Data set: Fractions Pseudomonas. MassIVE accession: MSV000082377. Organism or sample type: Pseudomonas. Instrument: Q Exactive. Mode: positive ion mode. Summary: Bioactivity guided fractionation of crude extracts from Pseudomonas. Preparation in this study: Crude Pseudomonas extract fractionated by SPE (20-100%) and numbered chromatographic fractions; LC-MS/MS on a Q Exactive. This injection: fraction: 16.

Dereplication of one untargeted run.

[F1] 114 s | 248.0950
+++ (>33%)	217.053 [C9H13O4S+] 248.095 [C10H18NO4S+ (precursor)]
++ (8-33%)	87.044 [C4H7O2+] 101.060 [C5H9O2+] 112.075 [C6H10NO+] 116.070 [C5H10NO2+] 130.086 [C6H12NO2+] 131.016 [C5H7O2S+] 230.084 [C10H16NO3S+]
+ (<8%)	85.011 [C4H5S+] 86.990 [C3H3OS+] 103.021 [C4H7OS+] 104.016 [C3H6NOS+] 113.005 [C5H5OS+] 119.016 [C4H7O2S+] 130.032 [C5H8NOS+] 139.021 150.058 162.058 [C6H12NO2S+] 174.092 186.057 188.073 [C8H14NO2S+] 190.053 [C7H12NO3S+] 219.068
Interpretation: C10H18NO4S+; most likely C10H17NO4S as [M+H]+. No structure assigned. Likely class: Carboxylic acids and derivatives. Confidence 0.86.

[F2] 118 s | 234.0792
+++ (>33%)	116.070 [C5H10NO2+] 128.070 [C6H10NO2+] 216.069 [C9H14NO3S+] 234.079 [C9H16NO4S+ (precursor)]
++ (8-33%)	85.028 [C4H5O2+] 87.044 [C4H7O2+] 98.060 [C5H8NO+] 130.032 [C5H8NOS+] 160.042 [C6H10NO2S+] 174.058 [C7H12NO2S+] 190.053 [C7H12NO3S+] 203.037 [C8H11O4S+]
+ (<8%)	86.990 [C3H3OS+] 88.022 [C3H6NS+] 102.037 [C4H8NS+] 102.055 [C4H8NO2+] 104.016 [C3H6NOS+] 110.060 119.015 [C4H7O2S+] 148.043 [C5H10NO2S+] 156.047 [C7H10NOS+] 162.058 [C6H12NO2S+] 188.074 [C8H14NO2S+] 188.090 206.084 [C8H16NO3S+] 210.951
Interpretation: C9H16NO4S+; most likely C9H15NO4S as [M+H]+. No structure assigned. Confidence 0.85.

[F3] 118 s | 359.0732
+++ (>33%)	121.028 [C7H5O2+] 134.027 [C4H8NO2S+] 168.015 [C4H10NO2S2+]
++ (8-33%)	192.065 [C10H10NO3+] 224.037 [C10H10NO3S+]
+ (<8%)	88.021 [C3H6NS+] 88.039 [C3H6NO2+] 122.009 136.043 [C4H10NO2S+] 176.070 206.027 221.042 226.053
Interpretation: C14H19N2O5S2+; most likely C14H18N2O5S2 as [M+H]+. No structure assigned. Confidence 0.97.

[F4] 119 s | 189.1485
+++ (>33%)	85.065 [C5H9O+] 135.117 [C10H15+] 171.138 [C10H19O2+]
++ (8-33%)	79.054 [C6H7+] 81.070 [C6H9+] 93.070 [C7H9+] 97.065 [C6H9O+] 107.085 [C8H11+] 109.101 [C8H13+] 153.127 [C10H17O+]
+ (<8%)	83.086 [C6H11+] 111.080 [C7H11O+]
Interpretation: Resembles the [M+H]+ spectrum of gamma-Decalactone (CCCCCCC1CCC(=O)O1, m/z 171.1380); the precursor differs by +H2O. Ion formula C10H21O3+. Treat the relationship as a lead only.

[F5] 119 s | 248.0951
+++ (>33%)	104.016 [C3H6NOS+] 130.032 [C5H8NOS+] 162.058 [C6H12NO2S+] 190.053 [C7H12NO3S+] 248.095 [C10H18NO4S+ (precursor)]
++ (8-33%)	76.022 [C2H6NS+] 102.037 [C4H8NS+] 112.076 [C6H10NO+] 130.086 [C6H12NO2+] 131.016 [C5H7O2S+] 217.053 [C9H13O4S+]
+ (<8%)	84.044 [C4H6NO+] 84.081 85.011 86.990 [C3H3OS+] 87.044 [C4H7O2+] 88.022 [C3H6NS+] 101.060 [C5H9O2+] 116.071 [C5H10NO2+] 119.016 [C4H7O2S+] 148.042 [C5H10NO2S+] 160.042 [C6H10NO2S+] 188.074 [C8H14NO2S+] 230.085 [C10H16NO3S+]
Interpretation: C10H18NO4S+; most likely C10H17NO4S as [M+H]+. No structure assigned. Likely class: Carboxylic acids and derivatives. Confidence 0.84.
Ranked candidates for C10H17NO4S [M+H]+: COC(=O)C1CSC(C2COC(C)(C)O2)N1 (in silico), p=0.13; not listed, p=0.87

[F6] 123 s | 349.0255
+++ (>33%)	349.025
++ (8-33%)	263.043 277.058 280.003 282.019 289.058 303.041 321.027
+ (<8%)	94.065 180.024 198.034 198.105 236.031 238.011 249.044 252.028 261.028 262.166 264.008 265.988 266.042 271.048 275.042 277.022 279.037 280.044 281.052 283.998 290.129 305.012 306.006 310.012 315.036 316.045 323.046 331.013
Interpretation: No confident match or formula.

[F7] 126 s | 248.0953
+++ (>33%)	217.053 [C9H13O4S+] 248.094 [C10H18NO4S+ (precursor)]
++ (8-33%)	86.990 [C3H3OS+] 87.044 [C4H7O2+] 101.060 [C5H9O2+] 112.075 [C6H10NO+] 116.070 [C5H10NO2+] 130.086 [C6H12NO2+] 131.016 [C5H7O2S+] 188.073 [C8H14NO2S+] 230.084 [C10H16NO3S+]
+ (<8%)	84.081 [C5H10N+] 85.011 [C4H5S+] 113.006 [C5H5OS+] 119.016 [C4H7O2S+] 150.058 [C5H12NO2S+] 186.058 [C8H12NO2S+]
Interpretation: C10H18NO4S+; most likely C10H17NO4S as [M+H]+. No structure assigned. Likely class: Carboxylic acids and derivatives. Confidence 0.86.

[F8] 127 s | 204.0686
+++ (>33%)	98.060 [C5H8NO+] 144.048 [C6H10NOS+] 204.069 [C8H14NO3S+ (precursor)]
++ (8-33%)	86.060 [C4H8NO+] 86.990 [C3H3OS+] 102.055 [C4H8NO2+] 116.053 [C5H10NS+] 118.032 [C4H8NOS+] 119.016 [C4H7O2S+] 160.043 [C6H10NO2S+] 176.074 [C7H14NO2S+]
+ (<8%)	103.021 115.021 [C5H7OS+] 116.070 147.047 [C6H11O2S+] 148.042 [C5H10NO2S+] 186.058
Interpretation: Composition C8H14NO3S+; not identified further. Confidence 1.00.
